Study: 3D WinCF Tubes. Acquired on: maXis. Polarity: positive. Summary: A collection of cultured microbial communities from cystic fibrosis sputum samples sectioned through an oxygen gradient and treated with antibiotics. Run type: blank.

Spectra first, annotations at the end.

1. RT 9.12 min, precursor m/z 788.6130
strong (>30%): 184.072
medium (5-30%): 605.547 [C39H73O4+] 606.550 788.611 [C44H87NO8P+ (precursor)] 603.528 [C39H71O4+] 185.078
weak (<5%): 647.582 352.281 607.544 339.288 251.202 104.099 150.133 347.793 123.156
2. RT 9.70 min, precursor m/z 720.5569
strong (>30%): 184.072 605.548
medium (5-30%): 606.544 [C38H72NO4+] 603.538 577.515 [C37H69O4+] 373.130 607.561 95.088 436.737 382.905 351.135 251.186 [C12H27O5+] 240.240 346.142 717.657 575.275 125.132 [C9H17+] 339.290 [C21H39O3+]
3. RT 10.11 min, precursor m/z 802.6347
strong (>30%): 184.072
medium (5-30%): 661.602 223.875 137.133 [C10H17+] 361.129 167.020 175.140 197.115 101.055 195.005 [C5H8O6P+] 450.209 573.380 185.074 167.123 662.618 [C39H85NO4P+] 413.929 646.600 659.594 [C43H79O4+]
4. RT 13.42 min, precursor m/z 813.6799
strong (>30%): 184.072
medium (5-30%): 185.074 547.831 632.787 508.776 443.870 674.735 746.680 [C44H93NO5P+] 304.892 207.994 693.834 138.061 269.988 460.793 755.593 173.151 145.047 660.681

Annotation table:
1 (788.6130): Lipid: PC 36:1 (C44H86NO8P, [M+H]+).
2 (720.5569): [M+H]+ of PC 31:0, C39H78NO8P (rule-based lipid annotation).
3 (802.6347): Lipid: PC 37:1 (C45H88NO8P, [M+H]+). Sum composition; the individual chains are not resolved.
4 (813.6799): [M+H]+ of SM 42:2;O2, C47H93N2O6P (rule-based lipid annotation). Only the total of carbons and double bonds is known.
